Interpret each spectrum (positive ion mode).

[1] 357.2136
70.0655 46.9 C4H8N+, 72.0811 18.2 C4H10N+, 83.0606 12.2 C4H7N2+, 84.0445 16.0 C4H6NO+, 84.0809 12.2 C5H10N+, 86.0967 34.9 C5H12N+, 116.0708 100.0 C5H10NO2+, 129.0661 14.2 C5H9N2O2+, 169.1336 8.3 C9H17N2O+ (loss of C7H12N2O4), 183.1132 14.6 C9H15N2O2+ (loss of C7H14N2O3), 188.0707 9.3 C11H10NO2+ (loss of C5H19N3O3), 196.1447 46.4 C10H18N3O+ (loss of C6H11NO4), 197.1287 35.7 C10H17N2O2+ (loss of C6H12N2O3), 214.1553 49.8 C10H20N3O2+ (loss of C6H9NO3), 224.1398 26.4 C11H18N3O2+ (loss of C5H11NO3), 242.1504 17.1 C11H20N3O3+ (loss of C5H9NO2), 272.1723 8.5, 339.2034 9.7 C16H27N4O4+ (loss of H2O)
Interpretation: Likely formula C16H28N4O5 ([M+H]+, ion C16H29N4O5+). Class: Carboxylic acids and derivatives. Retention 1.7 min.
Ranked candidates for C16H28N4O5 [M+H]+: Gln-Leu-Pro, CC(C)CC(NC(=O)C(N)CCC(N)=O)C(=O)N1CCCC1C(=O)O, p=0.46 | Gln-Ile-Pro, CCC(C)C(NC(=O)C(N)CCC(N)=O)C(=O)N1CCCC1C(=O)O, p=0.12 | none of these, p=0.42

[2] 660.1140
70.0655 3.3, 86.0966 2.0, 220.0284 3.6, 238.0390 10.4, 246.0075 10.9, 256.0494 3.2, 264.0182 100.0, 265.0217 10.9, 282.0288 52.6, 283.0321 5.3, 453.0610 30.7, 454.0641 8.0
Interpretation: No confident match or formula. Retention 1.9 min.

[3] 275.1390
69.0339 3.1, 72.0811 3.6, 84.0446 2.6, 84.0810 100.0 C5H10N+ (loss of C10H9NO3), 85.0843 6.1, 86.0966 21.6 C5H12N+ (loss of C10H7NO3), 126.0220 3.8, 133.1013 2.8, 144.0657 7.0 C6H10NO3+ (loss of C9H9N), 146.0602 2.4, 148.0759 2.5, 161.0964 2.4, 162.0763 12.4, 186.0915 2.8, 218.0816 5.8 C12H12NO3+ (loss of C3H7N), 257.1287 14.7 C15H17N2O2+ (loss of H2O), 258.1705 4.9, 275.1386 2.4 precursor
Interpretation: Likely formula C15H18N2O3 ([M+H]+, ion C15H19N2O3+). Retention 1.4 min.

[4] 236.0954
69.0702 4.9 C5H9+ (loss of C4H9NO4S), 75.0266 81.4 C3H7S+ (loss of C6H11NO4), 86.0966 6.8 C5H12N+ (loss of C4H6O4S), 90.9768 4.1, 99.0441 2.9, 109.0286 5.9 C6H5O2+ (loss of C3H13NO2S), 120.0808 8.5 C8H10N+ (loss of CH8O4S), 127.0393 5.0 C6H7O3+ (loss of C3H11NOS), 152.0708 100.0 C8H10NO2+ (loss of CH8O2S), 153.0742 7.5, 160.0792 4.0 C7H14NOS+ (loss of C2H4O3), 168.0518 7.5, 170.0813 4.2 C8H12NO3+ (loss of CH6OS), 200.0742 8.3 C9H14NO2S+ (loss of 2 H2O), 208.0608 14.6, 218.0847 9.5 C9H16NO3S+ (loss of H2O), 219.1494 3.4, 236.0953 6.9 precursor
Interpretation: Likely formula C9H17NO4S ([M+H]+, ion C9H18NO4S+). Retention 1.5 min.
Ranked candidates for C9H17NO4S [M+H]+: CSCCNC(=O)CC(C)(O)CC(=O)O (in silico), p=0.12 | none of these, p=0.88

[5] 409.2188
70.0655 13.5 C4H8N+, 74.0604 100.0 C3H8NO+, 86.0966 15.8 C5H12N+, 99.0442 27.8 C5H7O2+, 117.0548 43.6 C5H9O3+, 128.0708 12.1 C6H10NO2+, 132.1021 19.6 C6H14NO2+, 144.0657 11.4 C6H10NO3+, 146.0814 49.1 C6H12NO3+, 187.1443 17.9 C9H19N2O2+, 214.1077 11.1 C10H16NO4+ (loss of C7H17NO5), 215.1394 15.1 C10H19N2O3+ (loss of C7H14O6), 232.1182 15.6 C10H18NO5+ (loss of C7H15NO4), 233.1499 54.7 C10H21N2O4+ (loss of C7H12O5), 250.1288 83.0 C10H20NO6+ (loss of C7H13NO3), 251.1320 8.6, 391.2079 9.3 C17H31N2O8+ (loss of H2O), 409.2186 65.3 precursor
Interpretation: Tentative composition C17H33N2O9+. Retention 1.8 min.

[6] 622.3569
70.0655 10.1 C4H8N+, 84.0810 27.0 C5H10N+, 86.0966 38.5 C5H12N+, 113.0710 5.3 C5H9N2O+, 116.0707 5.9 C5H10NO2+, 120.0810 100.0 C8H10N+, 121.0842 7.6, 129.1024 32.3 C6H13N2O+, 130.0865 28.5 C6H12NO2+, 131.0817 8.9 C5H11N2O2+, 141.0661 13.4 C6H9N2O2+, 147.1130 29.3 C6H15N2O2+, 153.0661 10.5 C7H9N2O2+, 159.0767 9.9 C6H11N2O3+, 177.1025 19.9 C10H13N2O+, 198.0875 38.4 C8H12N3O3+, 260.1971 15.6 C12H26N3O3+, 335.1719 13.7 C16H23N4O4+
Interpretation: The ion is C29H48N7O8+. Class: Polypeptides. Retention 2.1 min.

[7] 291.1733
69.0702 3.9, 71.0495 2.9, 81.0701 5.3 C6H9+, 84.0810 42.3 C5H10N+, 86.0966 2.6, 93.0700 2.9, 95.0856 3.4, 97.0649 2.5, 98.0965 5.2 C6H12N+ (loss of C7H15NO3S), 107.0857 4.1 C8H11+ (loss of C5H16N2O3S), 132.0843 100.0 C6H14NS+ (loss of C7H13NO3), 133.0877 5.8, 135.0806 2.4, 159.1170 2.7, 219.1382 3.8, 237.1487 6.2, 239.1645 2.5, 291.1736 14.4 precursor
Interpretation: Likely formula C13H26N2O3S ([M+H]+, ion C13H27N2O3S+). Class: Carboxylic acids and derivatives. Retention 2.1 min.

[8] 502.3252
70.0655 12.2 C4H8N+, 72.0811 11.4 C4H10N+, 84.0447 7.1 C4H6NO+, 84.0809 33.5 C5H10N+, 86.0966 100.0 C5H12N+, 87.1000 6.8, 102.0551 10.6 C4H8NO2+, 116.0708 6.7 C5H10NO2+, 129.1024 50.4 C6H13N2O+, 130.0501 11.4 C5H8NO3+, 130.0865 26.8 C6H12NO2+, 147.0763 12.7 C5H11N2O3+, 147.1130 43.0 C6H15N2O2+, 197.1280 5.6 C10H17N2O2+, 215.1394 42.9 C10H19N2O3+, 243.1345 30.2 C11H19N2O4+, 260.1974 33.5 C12H26N3O3+, 502.3220 13.8 precursor
Interpretation: Likely formula C23H43N5O7 ([M+H]+, ion C23H44N5O7+). Retention 1.8 min.

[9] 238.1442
59.0497 36.6 C3H7O+ (loss of C10H13NO2), 87.0442 7.3 C4H7O2+ (loss of C9H13NO), 100.0758 10.4 C5H10NO+ (loss of C8H10O2), 101.0598 17.7 C5H9O2+ (loss of C8H11NO), 105.0336 100.0 C7H5O+ (loss of C6H15NO2), 120.0809 47.7 C8H10N+ (loss of C5H10O3), 135.0442 7.7 C8H7O2+ (loss of C5H13NO), 139.1117 7.6 C9H15O+ (loss of C4H5NO2), 149.0600 63.3 C9H9O2+ (loss of C4H11NO), 151.1120 8.1 C10H15O+ (loss of C3H5NO2), 156.1385 9.3 C9H18NO+ (loss of C4H2O2), 163.0756 63.3 C10H11O2+ (loss of C3H9NO), 166.0865 9.2 C9H12NO2+ (loss of C4H8O), 174.1281 41.0 C12H16N+ (loss of CH2O2 + H2O), 192.1384 60.9 C12H18NO+ (loss of CH2O2), 193.1418 6.9, 220.1332 14.8 C13H18NO2+ (loss of H2O), 238.1441 63.0 precursor
Interpretation: The ion is C13H20NO3+. Retention 1.4 min.

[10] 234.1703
70.0655 25.7 C4H8N+ (loss of C7H16O4), 72.0811 21.7 C4H10N+ (loss of C7H14O4), 86.0966 77.8 C5H12N+ (loss of C6H12O4), 93.0700 26.9 C7H9+ (loss of C4H15NO4), 107.0857 26.5 C8H11+ (loss of C3H13NO4), 120.0657 27.9 C4H10NO3+ (loss of C7H14O), 135.0806 31.2 C9H11O+ (loss of C2H13NO3), 144.0809 19.5, 153.0913 81.8 C9H13O2+ (loss of C2H11NO2), 155.0704 18.2, 156.1384 33.4 C9H18NO+ (loss of C2H6O3), 171.1018 36.4 C9H15O3+ (loss of C2H9NO), 174.1491 53.9 C9H20NO2+ (loss of C2H4O2), 181.0859 19.5, 188.1283 100.0 C9H18NO3+ (loss of C2H6O), 199.0967 40.5, 217.1074 37.5, 234.1702 27.7 precursor
Interpretation: The ion is C11H24NO4+. Retention 2.0 min.

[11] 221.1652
58.0657 8.8 C3H8N+ (loss of C10H13NO), 72.0811 52.6 C4H10N+ (loss of C9H11NO), 91.0542 5.5 C7H7+ (loss of C6H14N2O), 105.0701 29.1 C8H9+ (loss of C5H12N2O), 107.0857 3.3, 119.0493 12.3 C8H7O+ (loss of C5H14N2), 133.0650 25.1 C9H9O+ (loss of C4H12N2), 133.1014 5.6, 135.0442 3.9, 151.1119 4.1 C10H15O+ (loss of C3H6N2), 161.0793 4.7, 167.0705 3.5, 176.0708 4.8, 178.1228 12.3 C11H16NO+ (loss of C2H5N), 185.0812 4.0, 204.1386 100.0 C13H18NO+ (loss of NH3), 205.1420 15.8, 221.1652 45.9 precursor
Interpretation: Likely formula C13H20N2O ([M+H]+, ion C13H21N2O+). Retention 2.0 min.
Ranked candidates for C13H20N2O [M+H]+: N-(4-aminobutyl)-3-phenylpropanamide, NCCCCNC(=O)CCc1ccccc1 (in silico), p=0.17 | CCN(CCN)CC1COc2ccccc21, p=0.05 | none of these, p=0.78

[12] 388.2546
70.0655 20.0, 72.0811 20.8, 74.0604 5.0, 84.0810 9.4, 86.0966 34.2, 87.0442 5.2 C4H7O2+, 89.0598 100.0 C4H9O2+, 116.0708 20.1, 120.0809 4.7, 129.1023 4.0, 132.1021 5.4, 133.0861 63.9, 162.0553 9.8 C9H8NO2+, 173.1286 6.0, 177.1122 13.6 C8H17O4+, 201.1230 5.1, 245.0957 7.5, 371.2280 14.3 C16H35O9+ (loss of NH3)
Interpretation: The ion is C16H38NO9+. Retention 2.3 min.

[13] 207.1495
58.0657 2.2, 70.0655 2.7, 84.9599 3.1, 87.0443 2.3, 105.0337 2.4, 105.0701 12.1 C8H9+ (loss of C4H10N2O), 107.0857 2.2, 119.0857 2.1, 121.0647 2.0, 131.0860 4.1 C10H11+ (loss of C2H8N2O), 133.0650 10.9 C9H9O+ (loss of C3H10N2), 149.0601 3.8, 149.0964 3.3, 162.0553 8.2, 190.1228 100.0 C12H16NO+ (loss of NH3), 191.1262 13.9, 207.1494 8.5 precursor
Interpretation: The ion is C12H19N2O+. Retention 1.6 min.

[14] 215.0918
81.0702 20.5 C6H9+ (loss of C4H6O5), 84.0810 21.7, 86.0966 25.6, 95.0857 29.5 C7H11+ (loss of C3H4O5), 97.0650 33.4 C6H9O+ (loss of C4H6O4), 130.0502 40.6, 133.0650 21.7 C9H9O+ (loss of CH6O4), 135.0806 39.3 C9H11O+ (loss of CH4O4), 137.0600 66.6 C8H9O2+ (loss of C2H6O3), 141.0914 38.8 C8H13O2+ (loss of C2H2O3), 151.0757 82.6 C9H11O2+ (loss of CH2O2 + H2O), 153.0913 33.7 C9H13O2+ (loss of CH2O3), 155.0705 100.0 C8H11O3+ (loss of C2H4O2), 168.1022 34.7, 179.0703 24.4 C10H11O3+ (loss of 2 H2O), 181.0862 33.5, 197.0812 34.0 C10H13O4+ (loss of H2O), 198.1491 24.5
Interpretation: Formula C10H14O5 ([M+H]+), rings plus double bonds: 4. No structure assigned. Retention 1.3 min.

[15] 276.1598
55.0548 12.5 C4H7+, 72.0811 5.2 C4H10N+, 74.0603 4.8 C3H8NO+, 83.0494 7.6 C5H7O+ (loss of C11H15NO2), 84.0811 6.8 C5H10N+ (loss of C11H12O3), 86.0966 15.3 C5H12N+ (loss of C11H10O3), 101.0598 18.1 C5H9O2+ (loss of C11H13NO), 111.0443 10.7 C6H7O2+ (loss of C10H15NO), 130.0653 4.8 C9H8N+ (loss of C7H14O3), 168.0808 7.2, 176.1072 46.0 C11H14NO+ (loss of C5H8O2), 177.1107 7.3, 186.0917 23.6 C12H12NO+ (loss of C4H10O2), 188.0346 7.1, 188.0708 8.4 C11H10NO2+ (loss of C5H12O), 195.0921 5.2, 241.0968 6.3, 276.1598 100.0 precursor
Interpretation: The ion is C16H22NO3+. Retention 1.6 min.

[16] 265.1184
72.0811 8.0 C4H10N+ (loss of C9H7NO4), 84.0810 11.3 C5H10N+ (loss of C8H7NO4), 86.0966 49.7 C5H12N+ (loss of C8H5NO4), 95.0605 8.2 C5H7N2+ (loss of C8H10O4), 122.0712 10.6, 128.0708 9.3 C6H10NO2+ (loss of C7H7NO2), 129.0739 8.2, 130.0653 11.0 C9H8N+ (loss of C4H9NO4), 144.0811 6.7 C10H10N+ (loss of C3H7NO4), 146.0604 13.2 C9H8NO+ (loss of C4H9NO3), 148.0040 7.0, 158.0603 100.0 C10H8NO+ (loss of C3H9NO3), 159.0638 10.1, 163.0756 7.2 C10H11O2+ (loss of C3H6N2O2), 175.0867 6.6 C10H11N2O+ (loss of C3H6O3), 178.0865 7.1 C10H12NO2+ (loss of C3H5NO2), 247.1080 18.1 C13H15N2O3+ (loss of H2O), 265.1172 9.0 precursor
Interpretation: The ion is C13H17N2O4+. Retention 1.2 min.

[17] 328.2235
70.0655 100.0 C4H8N+, 71.0689 4.1, 72.0811 13.4 C4H10N+, 84.0810 4.2 C5H10N+, 86.0966 20.3 C5H12N+, 116.0707 7.5 C5H10NO2+, 123.0442 28.4, 137.0235 9.4, 169.1337 42.6 C9H17N2O+ (loss of C7H13NO3), 170.1370 4.7, 183.1494 15.0 C10H19N2O+ (loss of C6H11NO3), 197.1286 22.4 C10H17N2O2+ (loss of C6H13NO2), 211.1443 9.7 C11H19N2O2+ (loss of C5H11NO2), 215.1393 33.8 C10H19N2O3+ (loss of C6H11NO), 216.1427 3.5, 231.1706 5.7, 277.1109 3.8, 328.2237 10.7 precursor
Interpretation: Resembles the [M+H]+ spectrum of diprotin A (CCC(C)C(N)C(=O)N1CCCC1C(=O)NC(C(=O)O)C(C)CC, m/z 342.2387); the precursor differs by -CH2. Formula C16H29N3O4, [M+H]+. Treat the relationship as a lead only. Retention 2.2 min.

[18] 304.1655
55.0548 6.9 C4H7+, 72.0811 100.0 C4H10N+, 84.0810 4.5 C5H10N+, 86.0966 9.9 C5H12N+, 127.0867 4.9 C6H11N2O+ (loss of C10H11NO2), 144.0809 5.1 C10H10N+ (loss of C6H12N2O3), 144.1021 8.4 C7H14NO2+ (loss of C9H8N2O), 146.0603 7.7 C9H8NO+ (loss of C7H14N2O2), 159.0918 7.4 C10H11N2+ (loss of C6H11NO3), 188.0707 82.7 C11H10NO2+ (loss of C5H12N2O), 189.0740 9.6, 197.0445 6.6, 202.1074 5.8, 205.0974 60.3 C11H13N2O2+ (loss of C5H9NO), 206.1009 7.2, 233.1174 4.2, 269.1751 9.3, 304.1652 13.2 precursor
Interpretation: Level 3: C16H21N3O3 | [M+H]+ | Val-trp or isomer | c1[nH]c2ccccc2c1CC(NC(=O)C(N)C(C)C)C(=O)O. Retention 2.2 min.

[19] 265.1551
55.0548 5.8 C4H7+, 72.0811 100.0 C4H10N+ valine immonium, 73.0845 4.2, 116.0707 2.1 C5H10NO2+ (loss of C9H11NO), 120.0809 10.9 C8H10N+ phenylalanine immonium, 121.0843 2.2, 166.0865 14.2 C9H12NO2+ (loss of C5H9NO), 221.0560 4.4, 247.0717 8.8, 265.1551 3.5 precursor
Interpretation: Valylphenylalanine, C14H20N2O3, [M+H]+, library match (level 2). SMILES CC(C)C(N)C(=O)NC(Cc1ccccc1)C(=O)O. Retention 2.0 min.

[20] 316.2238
69.0702 2.7, 70.0655 3.6, 72.0811 2.5, 86.0966 100.0 C5H12N+, 87.1000 5.2, 149.0599 5.4 C9H9O2+ (loss of C6H21N3O2), 150.0634 4.4, 157.0974 2.4, 199.1806 35.7 C11H23N2O+ (loss of C4H7NO3), 200.1842 5.3, 203.1393 6.0 C9H19N2O3+ (loss of C6H11NO), 216.1022 2.9, 227.1757 11.3 C12H23N2O2+ (loss of C3H7NO2), 299.1032 3.0
Interpretation: Likely formula C15H29N3O4 ([M+H]+, ion C15H30N3O4+). Retention 1.4 min.
Ranked candidates for C15H29N3O4 [M+H]+: Ile-Ile-Ala, CCC(C)C(N)C(=O)NC(C(=O)NC(C)C(=O)O)C(C)CC, p=0.09 | Leu-Leu-Ala, CC(C)CC(N)C(=O)NC(CC(C)C)C(=O)NC(C)C(=O)O, p=0.06 | Ile-Leu-Ala, CCC(C)C(N)C(=O)NC(CC(C)C)C(=O)NC(C)C(=O)O, p=0.06 | Leu-Ile-Ala, CCC(C)C(NC(=O)C(N)CC(C)C)C(=O)NC(C)C(=O)O, p=0.05 | none of these, p=0.74

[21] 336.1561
70.0655 9.3 C4H8N+, 72.0812 8.7 C4H10N+, 84.0810 17.7 C5H10N+, 86.0966 11.2 C5H12N+, 100.0759 30.0 C5H10NO+, 130.0653 11.6 C9H8N+, 146.0602 9.4 C9H8NO+ (loss of C7H14N2O4), 162.0549 10.0 C9H8NO2+ (loss of C7H14N2O3), 188.0709 10.6 C11H10NO2+ (loss of C5H12N2O3), 209.1284 11.2 C11H17N2O2+ (loss of C5H5NO3), 246.1240 17.5 C13H16N3O2+ (loss of C3H6O3), 258.1241 45.2 C14H16N3O2+ (loss of C2H6O3), 276.1347 100.0 C14H18N3O3+ (loss of C2H4O2), 277.1385 15.1, 282.1239 8.0 C16H16N3O2+ (loss of 3 H2O), 300.1349 16.8 C16H18N3O3+ (loss of 2 H2O), 318.1452 22.1 C16H20N3O4+ (loss of H2O), 336.1569 17.8 precursor
Interpretation: The ion is C16H22N3O5+. Retention 1.3 min.

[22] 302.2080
68.0499 13.1 C4H6N+, 70.0655 100.0 C4H8N+, 72.0811 29.1 C4H10N+, 84.0809 5.9 C5H10N+, 86.0966 53.2 C5H12N+, 130.0654 6.5 C9H8N+ (loss of C5H20N2O4), 143.1181 42.4 C7H15N2O+ (loss of C7H13NO3), 144.1021 23.7 C7H14NO2+ (loss of C7H14N2O2), 148.0607 4.7 C5H10NO4+ (loss of C9H18N2), 157.1338 35.2 C8H17N2O+ (loss of C6H11NO3), 162.0553 7.6 C9H8NO2+ (loss of C5H20N2O2), 171.1130 14.7 C8H15N2O2+ (loss of C6H13NO2), 185.1287 13.8 C9H17N2O2+ (loss of C5H11NO2), 188.0708 9.1, 195.0919 12.9, 205.0973 5.0, 257.0923 18.2, 285.1237 32.3
Interpretation: Likely formula C14H27N3O4 ([M+H]+, ion C14H28N3O4+). Retention 2.1 min.

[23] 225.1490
81.0701 13.1, 93.0700 17.9 C7H9+ (loss of C6H12O3), 95.0856 14.0 C7H11+ (loss of C6H10O3), 99.0805 8.5, 105.0700 18.2 C8H9+ (loss of C5H12O3), 107.0856 37.7 C8H11+ (loss of C5H10O3), 119.0857 43.1 C9H11+ (loss of C4H10O3), 121.1013 29.2, 133.1013 9.4, 135.1169 14.0, 151.0755 20.1 C9H11O2+ (loss of C4H10O), 155.0704 40.9, 161.1327 100.0 C12H17+ (loss of CH2O2 + H2O), 162.1360 12.3, 179.1432 21.2 C12H19O+ (loss of CH2O2), 189.1275 25.3 C13H17O+ (loss of 2 H2O), 207.1382 40.9 C13H19O2+ (loss of H2O), 225.1490 29.5 precursor
Interpretation: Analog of Lychnopholic acid (C=C1CCC=C(C(=O)O)CC(O)C2C1CC2(C)C); mass difference -26.0157, -C2H2. So [M+H]+ of C13H20O3. The formula is firmer than the structure. Retention 2.0 min.

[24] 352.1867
70.0655 25.7 C4H8N+, 72.0812 83.9 C4H10N+, 84.0811 10.5 C5H10N+, 112.0758 18.7 C6H10NO+, 116.0710 14.1 C5H10NO2+, 120.0810 20.5 C8H10N+, 122.0715 77.7 C6H8N3+, 136.0760 20.2 C8H10NO+, 140.0708 16.3 C7H10NO2+, 143.1181 100.0 C7H15N2O+, 162.0553 32.6 C9H8NO2+ (loss of C8H18N2O3), 165.0550 14.4 C9H9O3+ (loss of C8H17N3O2), 171.1130 29.3 C8H15N2O2+ (loss of C9H11NO3), 182.0814 29.3 C9H12NO3+ (loss of C8H14N2O2), 213.1239 11.3 C10H17N2O3+ (loss of C7H9NO2), 220.1183 14.2 C9H18NO5+ (loss of C8H8N2), 336.1919 11.4, 352.1846 10.5 precursor
Interpretation: Likely formula C17H25N3O5 ([M+H]+, ion C17H26N3O5+). Retention 1.3 min.
Ranked candidates for C17H25N3O5 [M+H]+: Ala-Val-Tyr, CC(N)C(=O)NC(C(=O)NC(Cc1ccc(O)cc1)C(=O)O)C(C)C, p=0.51 | Val-Ala-Tyr, CC(NC(=O)C(N)C(C)C)C(=O)NC(Cc1ccc(O)cc1)C(=O)O, p=0.10 | Gly-Leu-Tyr, CC(C)CC(NC(=O)CN)C(=O)NC(Cc1ccc(O)cc1)C(=O)O, p=0.08 | none of these, p=0.31

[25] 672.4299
70.0655 3.6, 72.0811 10.7 C4H10N+, 84.0810 10.6 C5H10N+, 86.0966 100.0 C5H12N+, 87.0999 4.8, 129.1023 12.8 C6H13N2O+, 130.0864 10.5 C6H12NO2+, 147.1129 11.9 C6H15N2O2+, 157.1337 19.6 C8H17N2O+, 185.1286 39.9 C9H17N2O2+, 185.1649 7.5 C10H21N2O+, 186.1320 3.9, 201.1233 3.8, 229.1185 3.8, 253.1913 6.3 C14H25N2O2+, 258.1451 9.6 C11H20N3O4+, 276.1556 5.0 C11H22N3O5+, 298.2128 8.6 C15H28N3O3+
Interpretation: Likely formula C31H57N7O9 ([M+H]+, ion C31H58N7O9+). Retention 2.1 min.

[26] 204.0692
61.0112 5.5 C2H5S+ (loss of C6H9NO3), 84.0446 5.1 C4H6NO+ (loss of C4H8O2S), 99.0442 3.6, 104.0165 4.6 C3H6NOS+ (loss of C5H8O2), 109.0286 7.7 C6H5O2+ (loss of C2H9NOS), 109.0649 5.4 C7H9O+ (loss of CH5NO2S), 109.1013 3.1, 123.0804 4.0 C8H11O+ (loss of H3NO2S), 126.0551 11.5 C6H8NO2+ (loss of C2H6OS), 144.0480 15.8 C6H10NOS+ (loss of C2H4O2), 146.0602 6.3, 152.0708 19.7 C8H10NO2+ (loss of H4OS), 168.0479 13.6 C8H10NOS+ (loss of 2 H2O), 169.0861 6.1, 186.0585 100.0 C8H12NO2S+ (loss of H2O), 187.0622 8.2, 188.0708 7.6, 204.0692 9.3 precursor
Interpretation: The ion is C8H14NO3S+. Retention 1.4 min.

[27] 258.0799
70.0655 16.0 C4H8N+ (loss of C7H8O4S), 72.0811 8.5 C4H10N+ (loss of C7H6O4S), 84.0810 7.8 C5H10N+ (loss of C6H6O4S), 86.0966 21.3 C5H12N+ (loss of C6H4O4S), 91.0544 5.9 C7H7+ (loss of C4H9NO4S), 105.0701 69.1 C8H9+ (loss of C3H7NO4S), 106.0734 5.4, 119.0858 4.7 C9H11+ (loss of C2H5NO4S), 121.0650 15.3 C8H9O+ (loss of C3H7NO3S), 126.0221 100.0 C2H8NO3S+ (loss of C9H8O), 133.0651 5.5 C9H9O+ (loss of C2H7NO3S), 137.1074 6.4, 144.1022 30.5 C7H14NO2+ (loss of C4H2O2S), 177.1275 5.4, 181.0862 7.8 C10H13O3+ (loss of CH3NOS), 223.0969 6.0, 223.1333 8.7, 241.1082 5.3
Interpretation: Likely formula C11H15NO4S ([M+H]+, ion C11H16NO4S+). Retention 2.2 min.
Ranked candidates for C11H15NO4S [M+H]+: O=C(CCc1ccccc1)NCCS(=O)(=O)O (in silico), p=0.09 | none of these, p=0.91

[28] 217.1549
71.0859 10.0 C5H11+ (loss of C5H10N2O3), 72.0812 6.9 C4H10N+ (loss of C6H11NO3), 84.0446 27.7 C4H6NO+ (loss of C6H15NO2), 84.0810 15.4 C5H10N+ (loss of C5H11NO3), 88.1122 100.0 C5H14N+ (loss of C5H7NO3), 104.0707 7.7 C4H10NO2+ (loss of C6H11NO), 111.0443 7.5 C6H7O2+ (loss of C4H14N2O), 113.0599 14.0 C6H9O2+ (loss of C4H12N2O), 130.0501 18.5 C5H8NO3+ (loss of C5H13N), 155.0704 13.6, 165.0914 9.6, 171.1493 16.0 C9H19N2O+ (loss of CH2O2), 172.1156 9.2, 173.0809 9.9, 183.1020 15.3, 200.1283 69.0 C10H18NO3+ (loss of NH3), 201.1320 8.7, 217.1550 16.7 precursor
Interpretation: Likely formula C10H20N2O3 ([M+H]+, ion C10H21N2O3+). Retention 1.6 min.
Ranked candidates for C10H20N2O3 [M+H]+: 2-amino-5-oxo-5-(pentylamino)pentanoic acid, CCCCCNC(=O)CCC(N)C(=O)O, p=0.25 | CC(C)CCNC(=O)CCC(N)C(=O)O (in silico), p=0.08 | 2-amino-5-(2-methylbutylamino)-5-oxopentanoic acid, CCC(C)CNC(=O)CCC(N)C(=O)O (in silico), p=0.04 | none of these, p=0.63

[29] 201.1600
69.0703 3.9 C5H9+ (loss of C5H12N2O2), 72.0448 4.9 C3H6NO+ (loss of C7H15NO), 74.0605 4.1 C3H8NO+ (loss of C7H13NO), 85.0650 6.9, 86.0966 75.6 C5H12N+ (loss of C5H9NO2), 87.0999 5.1, 95.0856 5.0, 114.0914 5.3 C6H12NO+ (loss of C4H9NO), 128.1072 68.0 C7H14NO+ (loss of C3H7NO), 129.1104 4.8, 131.1179 3.9 C6H15N2O+ (loss of C4H6O), 131.9743 3.2, 142.1228 27.1 C8H16NO+ (loss of C2H5NO), 145.1338 100.0 C7H17N2O+ (loss of C3H4O), 146.1370 7.8, 159.1494 29.9 C8H19N2O+ (loss of C2H2O), 183.1492 4.0 C10H19N2O+ (loss of H2O), 201.1599 30.4 precursor
Interpretation: [M+H]+ of C10H20N2O2; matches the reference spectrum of C(C)C(=O)NCCCCCNC(C)=O. Retention 1.3 min.

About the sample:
Source: Mus musculus
MS platform: Q Exactive
Preparation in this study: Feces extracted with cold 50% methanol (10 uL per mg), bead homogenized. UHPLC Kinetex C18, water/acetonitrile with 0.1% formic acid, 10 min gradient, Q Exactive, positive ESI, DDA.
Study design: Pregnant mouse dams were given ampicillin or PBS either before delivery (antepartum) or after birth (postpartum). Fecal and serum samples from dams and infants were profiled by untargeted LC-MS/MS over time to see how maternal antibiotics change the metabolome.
Method: C18 positive mode DDA Q Exactive
Material: feces
Project: Maternal Infant Mouse Antibiotics
Tags: antibiotics, milk
MassIVE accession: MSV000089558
